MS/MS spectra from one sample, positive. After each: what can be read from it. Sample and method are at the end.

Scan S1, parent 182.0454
164.035[100%] <C8H6NO3+ loss of H2O>
80.050[52%] <C5H6N+>
136.040[21%] <C7H6NO2+ loss of CH2O2>
113.964[21%]
72.938[12%]
65.039[11%] <C5H5+>
110.061[10%] <C6H8NO+ loss of C2O3>
56.943[9%]
131.975[8%]
136.076[8%]
108.045[5%] <C6H6NO+ loss of C2H2O3>
141.959[5%]
140.951[4%]
69.046[3%]
53.039[3%]
Annotation: C8H8NO4+; most likely C8H7NO4 as [M+H]+. No structure assigned. RT = 4.8 min.
Ranked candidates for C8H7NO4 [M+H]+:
4-aminophthalic acid, Nc1ccc(C(=O)O)c(C(=O)O)c1, p=14%
DIBOA, O=C1C(O)Oc2ccccc2N1O, p=14%
not listed, p=72%

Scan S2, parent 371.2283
89.060[100%] <C4H9O2+ (piece *CCOCCO)>
371.228[53%] <C16H35O9+ (precursor)>
133.086[37%] <C6H13O3+ (piece *CCOCCOCCO)>
177.112[13%] <C8H17O4+ (piece *CCOCCOCCOCCO)>
283.176[4%]
87.045[4%]
107.071[3%]
Annotation: C16H34O9, seen as [M+H]+; assigned to Octaethylene glycol, OCCOCCOCCOCCOCCOCCOCCOCCO. RT = 4.8 min.
Ranked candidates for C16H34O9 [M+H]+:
Octaethylene glycol, OCCOCCOCCOCCOCCOCCOCCOCCO, p=92%
not listed, p=8%

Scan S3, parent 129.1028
86.097[100%] <C5H12N+ loss of HNCO>
129.103[98%] <C6H13N2O+ (precursor)>
112.076[66%] <C6H10NO+ loss of NH3>
69.071[50%] <C5H9+ loss of CH4N2O>
97.008[24%]
84.045[17%] <C4H6NO+ loss of C2H7N>
93.037[12%]
120.024[8%]
84.082[7%] <C5H10N+ loss of CH3NO>
58.066[7%] <C3H8N+ loss of C3H5NO>
75.027[7%]
72.045[7%] <C3H6NO+ loss of C3H7N>
55.055[6%] <C4H7+ loss of C2H6N2O>
57.035[6%] <C3H5O+ loss of C3H8N2>
101.108[4%]
Annotation: The ion is C6H13N2O+. RT = 4.8 min

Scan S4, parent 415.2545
89.060[100%] <C4H9O2+ (piece *CCOCCO)>
415.254[65%] <C18H39O10+ (precursor)>
133.086[41%] <C6H13O3+ (piece *CCOCCOCCO)>
177.112[10%]
87.045[4%] <C4H7O2+>
131.968[4%]
86.097[4%]
300.171[3%]
119.143[3%]
57.065[3%]
Annotation: C18H38O10, seen as [M+H]+; assigned to Nonaethylene glycol, OCCOCCOCCOCCOCCOCCOCCOCCOCCO. RT = 4.9 min.
Ranked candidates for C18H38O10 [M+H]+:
Nonaethylene glycol, OCCOCCOCCOCCOCCOCCOCCOCCOCCO, p=91%
not listed, p=9%

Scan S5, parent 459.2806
89.060[100%] <C4H9O2+ (piece *CCOCCO)>
459.281[91%] <C20H43O11+ (precursor)>
133.086[42%] <C6H13O3+ (piece *CCOCCOCCO)>
177.113[10%] <C8H17O4+ (piece *CCOCCOCCOCCO)>
201.004[7%]
87.045[7%] <C4H7O2+>
136.877[6%]
114.847[6%]
89.974[6%]
Annotation: C20H42O11, seen as [M+H]+; assigned to decaethylene glycol, OCCOCCOCCOCCOCCOCCOCCOCCOCCOCCO. Class: Organooxygen compounds. RT = 5.0 min.
Ranked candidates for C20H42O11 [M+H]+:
decaethylene glycol, OCCOCCOCCOCCOCCOCCOCCOCCOCCOCCO, p=90%
not listed, p=10%

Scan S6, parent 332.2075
85.029[100%] <C4H5O2+>
332.207[73%] <C16H30NO6+ (precursor)>
60.082[28%] <C3H10N+>
189.113[22%] <C9H17O4+>
125.097[15%] <C8H13O+>
97.102[14%] <C7H13+>
55.055[13%] <C4H7+>
67.055[6%] <C5H7+>
273.134[6%] <C13H21O6+ loss of C3H9N>
171.102[6%] <C9H15O3+>
57.034[5%] <C3H5O+>
144.103[4%] <C7H14NO2+>
107.086[4%]
83.086[4%]
Annotation: CAR 9:1;O2, C16H29NO6, [M+H]+; acylcarnitine by its class-specific fragments. RT = 5.0 min

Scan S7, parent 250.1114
69.071[100%] <C5H9+>
130.050[80%] <C5H8NO3+>
122.027[44%] <C3H8NO2S+>
84.045[38%] <C4H6NO+>
164.038[29%] <C5H10NO3S+ loss of C5H10O>
88.040[22%] <C3H6NO2+>
119.053[17%] <C5H11OS+>
76.022[16%] <C2H6NS+>
190.090[16%] <C8H16NO2S+ loss of C2H4O2>
162.022[16%] <C5H8NO3S+ loss of C5H12O>
101.043[15%] <C5H9S+>
145.069[14%] <C7H13OS+>
173.063[14%] <C8H13O2S+ loss of C2H7NO2>
56.050[14%] <C3H6N+>
232.101[14%] <C10H18NO3S+ loss of H2O>
127.058[10%] <C7H11S+>
60.045[10%] <C2H6NO+>
118.032[9%] <C4H8NOS+>
Annotation: C10H20NO4S+; most likely C10H19NO4S as [M+H]+. No structure assigned. RT = 5.0 min.
Ranked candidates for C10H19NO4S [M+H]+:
CCCC(O)CSCC(NC(C)=O)C(=O)O (in silico), p=15%
CC(=O)NC(CSCCC(C)(C)O)C(=O)O, p=4%
not listed, p=81%

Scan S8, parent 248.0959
122.027[100%] <C3H8NO2S+>
164.038[60%] <C5H10NO3S+ loss of C5H8O>
85.066[40%] <C5H9O+>
117.037[27%] <C5H9OS+>
76.022[25%] <C2H6NS+>
118.033[18%] <C4H8NOS+>
134.060[13%] <C8H8NO+>
146.027[10%] <C5H8NO2S+>
130.050[9%] <C5H8NO3+>
84.045[7%] <C4H6NO+>
105.001[6%] <C3H5O2S+>
57.035[5%] <C3H5O+>
207.846[5%]
210.076[4%]
Annotation: C10H18NO4S+; most likely C10H17NO4S as [M+H]+. No structure assigned. Class: Carboxylic acids and derivatives. RT = 5.1 min.
Ranked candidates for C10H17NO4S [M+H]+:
CC(=O)NC(CSC(C)(C)CC=O)C(=O)O (in silico), p=5%
CCC(=O)CCSCC(NC(C)=O)C(=O)O (in silico), p=5%
CC(=O)CC(C)SCC(NC(C)=O)C(=O)O (in silico), p=4%
not listed, p=86%

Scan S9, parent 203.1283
107.086[100%] <C8H11+ loss of C2H8O4>
149.096[61%] <C10H13O+ loss of 3 H2O>
121.102[45%]
79.055[43%] <C6H7+>
93.070[35%] <C7H9+>
57.034[32%] <C3H5O+>
81.071[29%] <C6H9+>
167.107[28%] <C10H15O2+ loss of 2 H2O>
71.050[27%] <C4H7O+>
97.065[25%] <C6H9O+>
67.055[22%] <C5H7+>
69.071[18%] <C5H9+>
105.070[18%]
131.086[11%]
55.019[9%]
91.055[9%]
85.029[9%] <C4H5O2+>
95.050[7%] <C6H7O+>
Annotation: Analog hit: 10-Hydroxydecanoic acid | O=C(O)CCCCCCCCCO | [M+H]+ | delta +13.9793 | +O -H2. So [M+H]+ of C10H18O4. The scaffold is a hypothesis. RT = 5.1 min

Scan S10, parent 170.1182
55.055[100%] <C4H7+>
128.951[85%]
83.086[71%] <C6H11+ loss of C3H5NO2>
97.102[66%] <C7H13+ loss of C2H3NO2>
97.008[58%]
107.086[56%] <C8H11+ loss of CH5NO2>
125.096[46%] <C8H13O+ loss of CH3NO>
146.962[44%]
148.019[44%]
170.118[40%] <C9H16NO2+ (precursor)>
79.055[31%] <C6H7+ loss of C3H9NO2>
67.055[31%] <C5H7+>
55.935[31%]
130.008[30%]
124.112[30%] <C8H14N+ loss of CH2O2>
142.123[26%] <C8H16NO+ loss of CO>
93.058[25%] <C6H7N+•>
72.045[23%] <C3H6NO+ loss of C6H10O>
Annotation: The ion is C9H16NO2+. RT = 5.1 min

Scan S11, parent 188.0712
160.076[100%] <C10H10NO+ loss of CO>
118.066[46%] <C8H8N+ loss of C3H2O2>
55.019[19%] <C3H3O+>
188.071[19%] <C11H10NO2+ (precursor)>
132.081[16%] <C9H10N+ loss of C2O2>
146.060[9%] <C9H8NO+ loss of C2H2O>
132.045[8%] <C8H6NO+ loss of C3H4O>
142.065[4%]
Annotation: The ion is C11H10NO2+. RT = 5.3 min

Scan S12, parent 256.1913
256.191[100%] <C14H26NO3+ (precursor)>
84.082[37%] <C5H10N+>
196.170[26%] <C12H22NO+ loss of C2H4O2>
56.050[5%] <C3H6N+>
67.055[5%] <C5H7+>
95.086[5%] <C7H11+>
79.055[3%] <C6H7+>
67.086[2%]
60.996[2%]
Annotation: C14H26NO3+; most likely C14H25NO3 as [M+H]+. No structure assigned. RT = 5.4 min.
Ranked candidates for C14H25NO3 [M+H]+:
2-[1-(2-hydroxycycloheptyl)piperidin-2-yl]acetic acid, O=C(O)CC1CCCCN1C1CCCCCC1O, p=24%
not listed, p=76%

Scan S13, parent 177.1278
107.050[100%] <C7H7O+ loss of C5H10>
79.055[57%] <C6H7+ loss of C6H10O>
81.034[24%] <C5H5O+ loss of C7H12>
102.056[22%]
56.050[14%]
53.040[9%] <C4H5+>
88.022[9%]
177.128[8%] <C12H17O+ (precursor)>
59.050[6%] <C3H7O+>
55.019[6%] <C3H3O+>
95.050[5%] <C6H7O+ loss of C6H10>
125.003[4%]
106.992[3%]
Annotation: The ion is C12H17O+. RT = 5.8 min.
Ranked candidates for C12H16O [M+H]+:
2-octa-1,2-dienylfuran, CCCCCC=C=Cc1ccco1, p=39%
C#CC(=O)C=CC=CCCCCC (in silico), p=6%
not listed, p=55%

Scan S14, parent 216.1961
55.055[100%] <C4H7+>
83.086[69%] <C6H11+>
163.148[68%] <C12H19+ loss of 2 H2O + NH3>
69.071[59%] <C5H9+>
81.071[47%] <C6H9+>
57.071[44%] <C4H9+>
181.159[43%] <C12H21O+ loss of H2O + NH3>
97.102[42%] <C7H13+>
107.086[28%] <C8H11+>
95.086[26%] <C7H11+>
198.186[22%] <C12H24NO+ loss of H2O>
121.102[20%] <C9H13+ loss of C3H13NO2>
97.066[18%] <C6H9O+>
111.081[17%] <C7H11O+>
93.071[17%] <C7H9+>
67.055[16%] <C5H7+>
125.097[12%]
79.055[12%] <C6H7+>
Annotation: The ion is C12H26NO2+. Class: Fatty Acyls. RT = 6.1 min

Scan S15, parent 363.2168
363.217[100%] <C21H31O5+ (precursor)>
121.065[29%] <C8H9O+>
123.081[14%] <C8H11O+>
97.066[11%] <C6H9O+>
309.185[10%]
105.071[10%] <C8H9+>
91.055[9%] <C7H7+>
345.207[8%]
145.101[8%] <C11H13+>
281.190[8%]
107.086[7%] <C8H11+>
93.071[7%] <C7H9+>
79.055[7%] <C6H7+>
327.197[7%] <C21H27O3+ loss of 2 H2O>
55.055[6%] <C4H7+>
109.065[6%] <C7H9O+>
135.081[6%] <C9H11O+>
299.201[5%]
Annotation: Tentative: Hydrocortisone (C21H30O5, [M+H]+), CC12CCC(=O)C=C1CCC1C2C(O)CC2(C)C1CCC2(O)C(=O)CO, or a close isomer. RT = 6.1 min

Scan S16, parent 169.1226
93.071[100%] <C7H9+ loss of C3H8O2>
133.102[33%] <C10H13+ loss of 2 H2O>
107.086[17%] <C8H11+ loss of C2H6O2>
128.951[14%]
91.055[13%] <C7H7+ loss of C3H10O2>
81.071[13%] <C6H9+ loss of C4H8O2>
55.935[12%]
123.117[9%] <C9H15+ loss of CH2O2>
111.081[9%] <C7H11O+ loss of C3H6O>
67.055[8%] <C5H7+>
71.050[8%] <C4H7O+ loss of C6H10O>
146.961[8%]
123.081[8%] <C8H11O+ loss of C2H6O>
83.086[7%] <C6H11+ loss of C4H6O2>
105.070[7%] <C8H9+ loss of C2H8O2>
149.044[5%]
79.055[4%] <C6H7+ loss of C4H10O2>
Annotation: The ion is C10H17O2+. RT = 6.3 min

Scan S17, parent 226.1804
226.180[100%] <C13H24NO2+ (precursor)>
180.175[48%] <C12H22N+ loss of CH2O2>
55.055[45%] <C4H7+>
83.086[42%] <C6H11+>
81.071[40%] <C6H9+>
95.086[29%] <C7H11+>
69.071[29%] <C5H9+>
163.148[24%] <C12H19+ loss of CH5NO2>
67.055[23%] <C5H7+>
57.071[23%] <C4H9+>
97.102[20%] <C7H13+>
107.086[19%] <C8H11+>
93.071[17%] <C7H9+>
121.102[15%] <C9H13+>
79.055[11%] <C6H7+>
208.170[11%] <C13H22NO+ loss of H2O>
97.065[10%] <C6H9O+>
181.158[9%]
Annotation: The ion is C13H24NO2+. RT = 6.4 min

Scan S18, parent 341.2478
341.248[100%] <C23H33O2+ (precursor)>
105.070[12%] <C8H9+>
171.117[12%] <C13H15+>
119.086[11%] <C9H11+>
133.101[9%] <C10H13+>
199.149[9%] <C15H19+>
81.071[9%] <C6H9+>
95.086[8%] <C7H11+>
107.086[8%] <C8H11+>
93.071[7%] <C7H9+>
185.133[7%] <C14H17+>
121.102[7%] <C9H13+>
323.238[7%] <C23H31O+ loss of H2O>
67.055[7%] <C5H7+>
161.132[7%]
147.117[6%] <C11H15+>
213.164[6%] <C16H21+>
79.055[6%] <C6H7+>
Annotation: The ion is C23H33O2+. RT = 6.5 min

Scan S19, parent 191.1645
59.050[100%] <C3H7O+>
105.964[33%]
57.071[27%] <C4H9+>
167.978[17%]
139.982[15%]
116.967[13%]
149.953[6%]
167.964[5%]
Annotation: C10H23O3+; most likely C10H22O3 as [M+H]+. No structure assigned. Class: Organooxygen compounds. RT = 6.6 min.
Ranked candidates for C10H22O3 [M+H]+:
1-(1-butoxypropan-2-yloxy)propan-2-ol, CCCCOCC(C)OCC(C)O, p=21%
3-(3-butoxypropoxy)propan-1-ol, CCCCOCCCOCCCO (in silico), p=5%
2-(2-butoxypropoxy)propan-1-ol, CCCCOC(C)COC(C)CO, p=4%
not listed, p=70%

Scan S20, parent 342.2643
85.029[100%] <C4H5O2+>
342.264[41%] <C19H36NO4+ (precursor)>
60.082[11%] <C3H10N+>
58.066[10%] <C3H8N+>
73.029[8%] <C3H5O2+>
55.055[6%] <C4H7+>
198.194[4%]
Annotation: The ion is C19H36NO4+. Class: Fatty Acyls. RT = 6.7 min

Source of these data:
Species: Mus musculus
Acquired on: Q Exactive
Preparation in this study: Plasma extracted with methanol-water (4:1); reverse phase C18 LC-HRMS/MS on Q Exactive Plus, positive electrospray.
Sample metadata: health: healthy; method: C18 positive, Q Exactive Plus; treatment: prebiotic; material: blood plasma; strain: C57Bl/6j; extract: methanol-water (4:1)
Dataset: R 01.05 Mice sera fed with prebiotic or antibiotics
